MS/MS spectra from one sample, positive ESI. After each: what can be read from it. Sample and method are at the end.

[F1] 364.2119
79.054 <24> 95.049 <73> [C6H7O+] 107.086 <61> [C8H11+] 133.101 <46> [C10H13+] 140.071 <24> 153.018 <103> [C7H5O4+] 154.047 <23> 155.034 <86> [C7H7O4+] 161.096 <25> 163.073 <24> 179.107 <50> [C11H15O2+] 205.086 <41> [C12H13O3+] 207.065 <74> [C11H11O4+] 207.101 <45> 219.066 <25> 223.096 <44> [C12H15O4+] 257.153 <21> 261.076 <49> 268.116 <43> 301.143 <192> [C18H21O4+] 302.146 <25> 305.066 <27> 319.154 <999> [C18H23O5+] 320.157 <125>
ID: The ion is C20H30NO5+. RT 3.6 min.

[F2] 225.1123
85.065 <22> [C5H9O+] 99.044 <12> 105.070 <35> [C8H9+] 107.085 <19> [C8H11+] 109.065 <53> [C7H9O+] 111.044 <16> [C6H7O2+] 112.048 <14> 113.060 <377> [C6H9O2+] 114.063 <11> 119.086 <18> [C9H11+] 123.080 <37> [C8H11O+] 133.065 <18> [C9H9O+] 135.044 <16> [C8H7O2+] 137.060 <42> [C8H9O2+] 137.096 <41> [C9H13O+] 139.075 <87> [C8H11O2+] 146.068 <12> 147.081 <34> [C10H11O+] 149.096 <18> [C10H13O+] 151.076 <30> [C9H11O2+] 152.083 <45> [C9H12O2+•] 161.096 <11> 163.073 <55> 165.091 <204> [C10H13O2+] 167.070 <71> [C9H11O3+] 175.076 <27> [C11H11O2+] 179.107 <145> [C11H15O2+] 180.111 <15> 183.102 <157> [C10H15O3+] 184.097 <15> 184.105 <16> 193.086 <37> [C11H13O3+] 206.089 <13> 207.102 <277> [C12H15O3+] 208.105 <18> 225.112 <999> [C12H17O4+ (precursor)]
ID: The ion is C12H17O4+. RT 3.6 min.

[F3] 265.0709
83.049 <21> 97.065 <25> 99.044 <21> 119.085 <26> 135.080 <46> [C9H11O+] 139.039 <44> [C7H7O3+] 139.075 <24> 147.080 <55> [C10H11O+] 151.039 <26> 163.075 <78> [C10H11O2+] 168.078 <123> 175.075 <693> [C11H11O2+] 176.079 <50> 177.055 <30> 181.086 <30> 187.111 <24> 189.055 <32> 191.070 <553> [C11H11O3+] 192.074 <46> 201.055 <29> 201.127 <22> 203.070 <904> [C12H11O3+] 203.107 <30> 204.074 <73> 205.086 <37> 205.136 <49> 209.081 <32> 219.065 <999> [C12H11O4+] 220.069 <111> 221.081 <127> [C12H13O4+] 223.096 <41> 229.122 <27> 247.060 <609> [C13H11O5+] 247.130 <33> 248.063 <52> 265.071 <602> [C13H13O6+ (precursor)]
ID: Ion C13H13O6+, likely [M+H]+ of C13H12O6; structure open. RT 3.7 min.
Possible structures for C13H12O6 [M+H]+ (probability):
  COc1cc(O)c2c(c1)C1OC(=O)CC1(C)OC2=O, p=0.26
  not listed, p=0.74

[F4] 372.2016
87.045 <137> 97.101 <70> [C7H13+] 99.044 <259> [C5H7O2+] 115.039 <95> [C5H7O3+] 119.086 <183> [C9H11+] 133.101 <196> [C10H13+] 145.101 <73> [C11H13+] 159.117 <91> [C12H15+] 160.076 <69> [C10H10NO+] 161.096 <612> [C11H13O+] 173.096 <89> [C12H13O+] 175.112 <273> [C12H15O+] 177.127 <446> [C12H17O+] 179.107 <726> [C11H15O2+] 193.122 <298> [C12H17O2+] 203.107 <255> [C13H15O2+] 205.121 <72> 213.127 <79> [C15H17O+] 221.117 <437> [C13H17O3+] 225.160 <131> 237.128 <133> [C17H17O+] 241.122 <260> [C16H17O2+] 253.155 <113> 255.138 <271> [C17H19O2+] 259.133 <114> [C16H19O3+] 265.122 <158> 273.149 <183> [C17H21O3+] 283.133 <599> [C18H19O3+] 296.189 <100> 301.143 <858> [C18H21O4+] 302.146 <90> 319.154 <999> [C18H23O5+] 320.157 <105> 327.170 <96> 337.165 <683> [C18H25O6+] 345.202 <107>
ID: Ion C18H30NO7+, likely [M+NH4]+ of C18H26O7; structure open. RT 3.7 min.

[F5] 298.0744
100.076 <54> [C5H10NO+] 116.071 <31> 130.065 <83> [C9H8N+] 164.053 <54> [C9H10NS+] 166.086 <47> [C9H12NO2+] 173.084 <83> 176.071 <23> 180.048 <26> 180.102 <23> 195.035 <27> 206.064 <417> [C11H12NOS+] 207.067 <30> 210.058 <63> [C10H12NO2S+] 234.058 <56> [C12H12NO2S+] 237.160 <32> 238.053 <38> 252.069 <999> [C12H14NO3S+] 252.156 <22> 253.072 <89> 257.042 <96> 279.077 <21> 279.170 <22> 280.062 <34> 298.074 <385> [C13H16NO5S+ (precursor)]
ID: Ion C13H16NO5S+, likely [M+H]+ of C13H15NO5S; structure open. RT 3.7 min.

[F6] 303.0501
81.070 <33> 113.060 <53> 133.101 <21> 139.039 <22> 165.055 <42> 191.070 <34> 203.070 <73> [C12H11O3+] 221.081 <23> 231.065 <999> [C13H11O4+] 232.069 <83> 257.044 <333> [C14H9O5+] 258.047 <28> 259.060 <74> [C14H11O5+] 261.149 <53> 275.055 <113> [C14H11O6+] 285.076 <21> 285.148 <55> 303.050 <709> [C15H11O7+ (precursor)]
ID: The ion is C15H11O7+. RT 3.7 min.

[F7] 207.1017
55.055 <119> [C4H7+] 69.034 <77> [C4H5O+] 80.050 <80> 83.049 <85> [C5H7O+] 84.960 <72> 91.054 <81> [C7H7+] 101.060 <275> [C5H9O2+] 105.070 <103> [C8H9+] 108.044 <423> 119.086 <210> [C9H11+] 120.081 <180> 121.101 <56> [C9H13+] 122.060 <150> 133.065 <268> [C9H9O+] 133.101 <57> [C10H13+] 135.044 <618> [C8H7O2+] 137.060 <65> [C8H9O2+] 137.096 <113> [C9H13O+] 145.065 <82> [C10H9O+] 147.081 <530> [C10H11O+] 148.076 <82> 149.096 <67> [C10H13O+] 150.091 <88> 161.096 <370> [C11H13O+] 162.090 <114> 163.123 <119> 165.091 <430> [C10H13O2+] 167.107 <60> 171.080 <76> [C12H11O+] 175.075 <119> [C11H11O2+] 177.089 <125> 179.071 <102> [C10H11O3+] 179.107 <158> [C11H15O2+] 180.102 <287> 189.091 <146> [C12H13O2+] 207.100 <999> [C12H15O3+ (precursor)]
ID: The ion is best explained as C12H15O3+. Possibly an in-source product of F2. RT 3.7 min.

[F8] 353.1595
83.049 <102> [C5H7O+] 85.028 <98> [C4H5O2+] 99.044 <64> [C5H7O2+] 100.112 <68> 119.086 <84> [C9H11+] 123.080 <214> [C8H11O+] 133.101 <77> [C10H13+] 139.039 <342> [C7H7O3+] 145.101 <51> [C11H13+] 147.117 <49> [C11H15+] 157.101 <59> [C12H13+] 159.080 <50> [C11H11O+] 161.096 <198> [C11H13O+] 173.096 <79> [C12H13O+] 175.112 <112> [C12H15O+] 177.091 <66> [C11H13O2+] 177.127 <139> [C12H17O+] 179.106 <121> [C11H15O2+] 191.107 <75> [C12H15O2+] 203.107 <999> [C13H15O2+] 204.110 <238> 221.093 <51> 221.117 <86> [C13H17O3+] 247.096 <103> [C14H15O4+] 253.123 <87> [C17H17O2+] 257.117 <70> [C16H17O3+] 271.133 <99> [C17H19O3+] 281.117 <53> [C18H17O3+] 289.144 <102> [C17H21O4+] 299.128 <105> [C18H19O4+] 306.082 <50> 317.138 <234> [C18H21O5+] 334.079 <337> 335.082 <159> 335.148 <96> 353.158 <71> [C18H25O7+ (precursor)]
ID: Ion C18H25O7+, likely [M+H]+ of C18H24O7; structure open. RT 3.7 min.

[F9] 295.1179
55.018 <51> [C3H3O+] 69.034 <85> [C4H5O+] 72.081 <22> 179.034 <22> 189.091 <71> [C12H13O2+] 193.050 <172> [C10H9O4+] 203.071 <30> 203.107 <345> [C13H15O2+] 204.110 <21> 205.086 <125> [C12H13O3+] 209.060 <25> 213.091 <122> [C14H13O2+] 215.107 <39> 217.086 <305> [C13H13O3+] 218.089 <24> 219.101 <27> 227.070 <20> 229.086 <71> [C14H13O3+] 231.102 <292> [C14H15O3+] 232.105 <24> 233.117 <27> 241.086 <999> [C15H13O3+] 242.089 <82> 259.097 <990> [C15H15O4+] 260.100 <80> 277.107 <531> [C15H17O5+] 278.111 <39> 295.118 <292> [C15H19O6+ (precursor)]
ID: The ion is C15H19O6+. RT 3.7 min.

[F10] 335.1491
67.054 <45> [C5H7+] 79.054 <17> [C6H7+] 95.049 <345> [C6H7O+] 96.052 <11> 107.086 <29> [C8H11+] 123.080 <15> [C8H11O+] 133.101 <9> 149.096 <33> [C10H13O+] 153.018 <10> 161.096 <16> [C11H13O+] 163.039 <11> 169.013 <14> [C7H5O5+] 173.096 <22> [C12H13O+] 177.091 <8> 179.034 <15> [C9H7O4+] 189.055 <147> [C11H9O3+] 190.058 <11> 197.045 <15> [C9H9O5+] 201.091 <123> [C13H13O2+] 202.094 <11> 205.050 <172> [C11H9O4+] 205.086 <61> [C12H13O3+] 206.053 <11> 207.065 <18> [C11H11O4+] 223.060 <70> [C11H11O5+] 223.095 <26> 227.143 <10> 253.122 <10> 257.081 <8> 267.085 <14> 271.133 <15> [C17H19O3+] 281.117 <9> 299.128 <28> [C18H19O4+] 317.138 <196> [C18H21O5+] 318.142 <21> 335.149 <999> [C18H23O6+ (precursor)]
ID: The ion is C18H23O6+. RT 3.7 min.

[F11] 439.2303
86.096 <22> 125.021 <121> [C4H6NaO3+] 139.073 <34> 151.073 <21> 259.072 <61> 297.145 <30> 319.188 <999> [C17H28NaO4+] 320.191 <114> 403.209 <768> 404.213 <104> 420.207 <68> 421.220 <336> [C21H34NaO7+] 422.222 <39> 439.232 <809> [C21H36NaO8+ (precursor)]
ID: Ion C21H36NaO8+, likely [M+Na]+ of C21H36O8; structure open. RT 3.7 min.
Possible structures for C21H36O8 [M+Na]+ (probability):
  CC1CC2(CO2)C(O)C(C)C(O)C(C)C(=O)OC(C(C)O)C(C)C(O)C(C)C1=O, p=0.12
  CCC1OC(=O)C(C)C(O)C(C)C(=O)C(C)(O)CC(C)C(=O)C(C)C(O)C1(C)O (in silico), p=0.04
  not listed, p=0.84

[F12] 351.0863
83.049 <21> 139.039 <93> [C7H7O3+] 203.107 <265> 247.097 <36> 287.070 <82> [C19H11O3+] 304.073 <133> [C19H12O4+•] 305.080 <104> [C19H13O4+] 315.065 <138> [C20H11O4+] 316.071 <44> 333.076 <999> [C20H13O5+] 334.079 <150> 351.086 <542> [C20H15O6+ (precursor)]
ID: Ion C20H15O6+, likely [M+H]+ of C20H14O6; structure open. RT 3.7 min.
Possible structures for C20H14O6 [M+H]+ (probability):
  O=C1C=Cc2c3c4c(c(O)ccc4c4ccc(O)c1c24)C(O)C(O)C3O, p=0.14
  Stemphyltoxin II, O=C1CCC2(O)c3c(ccc(O)c31)-c1ccc(O)c3c1C2C1OC1C3=O, p=0.08
  Alteichin, O=C1CC(O)C2c3c(ccc(O)c31)-c1ccc(O)c3c1C2(O)C=CC3=O, p=0.05
  not listed, p=0.73

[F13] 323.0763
123.044 <29> 154.086 <30> 163.112 <27> 164.115 <39> 191.070 <151> [C11H11O3+] 213.055 <141> [C13H9O3+] 215.070 <62> [C13H11O3+] 217.050 <32> 217.086 <82> [C13H13O3+] 219.065 <792> [C12H11O4+] 220.069 <51> 221.044 <37> 231.065 <47> [C13H11O4+] 232.069 <93> 233.082 <37> 235.060 <45> [C12H11O5+] 243.065 <275> [C14H11O4+] 245.044 <146> [C13H9O5+] 251.143 <23> 258.048 <32> 259.061 <59> [C14H11O5+] 261.076 <999> [C14H13O5+] 262.080 <81> 263.055 <399> [C13H11O6+] 264.058 <30> 268.142 <28> 269.044 <201> [C15H9O5+] 269.154 <42> 274.999 <59> 286.152 <46> 287.055 <74> [C15H11O6+] 287.164 <55> 304.053 <88> 304.162 <56> 305.065 <235> [C15H13O7+] 305.176 <41>
ID: Ion C15H15O8+, likely [M+H]+ of C15H14O8; structure open. RT 3.7 min.
Possible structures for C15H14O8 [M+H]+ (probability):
  COc1cc(O)c(C(=O)O)c(C2=CC(=O)OC2(C)CC(=O)O)c1, p=0.32
  COc1cc(O)c2c(c1)C1(CC(=O)O)OC(=O)CC1(C)OC2=O, p=0.08
  COc1cc(O)c2c(c1)C(=CC(=O)O)C(C)(CC(=O)O)OC2=O, p=0.06
  not listed, p=0.54

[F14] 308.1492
59.049 <33> 69.070 <34> 70.065 <71> [C4H8N+] 81.070 <129> [C6H9+] 86.096 <203> [C5H12N+] 93.070 <29> 95.086 <38> 99.044 <189> [C5H7O2+] 99.080 <180> [C6H11O+] 105.070 <30> 107.086 <32> 109.028 <42> [C6H5O2+] 112.076 <63> [C6H10NO+] 115.039 <42> [C5H7O3+] 119.086 <30> 121.101 <30> 123.117 <36> 125.096 <73> [C8H13O+] 127.039 <30> 132.102 <117> [C6H14NO2+] 135.044 <676> [C8H7O2+] 136.048 <31> 143.034 <28> 147.117 <34> 149.060 <38> 159.065 <999> [C7H11O4+] 160.069 <46> 219.065 <53> [C12H11O4+] 246.076 <41> [C13H12NO4+] 262.143 <122> 273.185 <31> 286.087 <177> 289.201 <104> 290.140 <33> 291.196 <37> 308.150 <84> [C16H22NO5+ (precursor)]
ID: Ion C16H22NO5+, likely [M+H]+ of C16H21NO5; structure open. Likely class: Carboxylic acids and derivatives. RT 3.7 min.

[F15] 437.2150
103.063 <18> 263.162 <38> [C14H24NaO3+] 289.177 <12> 291.170 <14> 299.070 <21> 315.065 <15> 316.072 <18> 317.172 <14> 319.188 <25> [C17H28NaO4+] 375.214 <18> 401.193 <43> 419.204 <568> [C21H32NaO7+] 420.207 <85> 437.214 <999> [C21H34NaO8+ (precursor)]
ID: Ion C21H34NaO8+, likely [M+Na]+ of C21H34O8; structure open. RT 3.8 min.

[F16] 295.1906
73.065 <31> 81.070 <45> [C6H9+] 83.049 <22> 85.065 <317> [C5H9O+] 91.054 <28> 97.028 <24> 105.070 <162> [C8H9+] 107.086 <21> 111.044 <156> [C6H7O2+] 119.086 <34> 121.101 <33> 129.055 <999> [C6H9O3+] 130.058 <35> 147.117 <660> [C11H15+] 148.120 <41> 165.127 <197> [C11H17O+] 193.122 <60> [C12H17O2+] 203.107 <28> 217.086 <26> 231.102 <24> 241.086 <82> 259.097 <78> 277.107 <39> 277.179 <26> 295.190 <56> [C17H27O4+ (precursor)]
ID: Ion C17H27O4+, likely [M+H]+ of C17H26O4; structure open. RT 3.8 min.

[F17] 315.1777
163.073 <999> [C6H7N6+] 164.077 <29> 177.088 <157> 207.099 <60> 209.115 <83> [C8H13N6O+] 239.125 <184> [C9H15N6O2+]
ID: The ion is C12H23N6O4+. Another ion of the same compound would help confirm this. RT 3.8 min.

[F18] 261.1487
69.034 <35> [C4H5O+] 71.086 <125> [C5H11+] 81.070 <32> [C6H9+] 85.028 <25> [C4H5O2+] 95.049 <55> [C6H7O+] 95.086 <27> [C7H11+] 99.080 <222> [C6H11O+] 107.086 <22> [C8H11+] 113.023 <42> [C5H5O3+] 123.044 <53> [C7H7O2+] 127.039 <44> [C6H7O3+] 133.101 <24> [C10H13+] 145.101 <18> [C11H13+] 147.117 <20> [C11H15+] 149.036 <66> 149.060 <67> [C9H9O2+] 151.075 <33> [C9H11O2+] 159.080 <18> [C11H11O+] 162.026 <42> 165.091 <204> [C10H13O2+] 177.091 <21> [C11H13O2+] 179.070 <25> [C10H11O3+] 187.075 <69> [C12H11O2+] 189.091 <26> [C12H13O2+] 191.070 <49> [C11H11O3+] 199.075 <28> [C13H11O2+] 205.086 <27> [C12H13O3+] 215.070 <97> 215.143 <20> [C15H19O+] 217.086 <406> [C13H13O3+] 218.090 <38> 219.065 <64> 233.081 <155> 243.065 <170> 243.138 <76> [C16H19O2+] 261.149 <999> [C16H21O3+ (precursor)]
ID: The ion is C16H21O3+. RT 3.8 min.

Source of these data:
Instrument: Q Exactive
Preparation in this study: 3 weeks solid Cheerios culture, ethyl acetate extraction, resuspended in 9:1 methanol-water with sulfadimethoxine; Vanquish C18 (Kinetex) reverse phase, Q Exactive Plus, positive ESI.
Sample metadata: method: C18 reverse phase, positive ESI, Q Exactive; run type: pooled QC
Project: Chemical and Genetic Fungal Diversity
Tags: LCMS, ALTERNARIA
Repository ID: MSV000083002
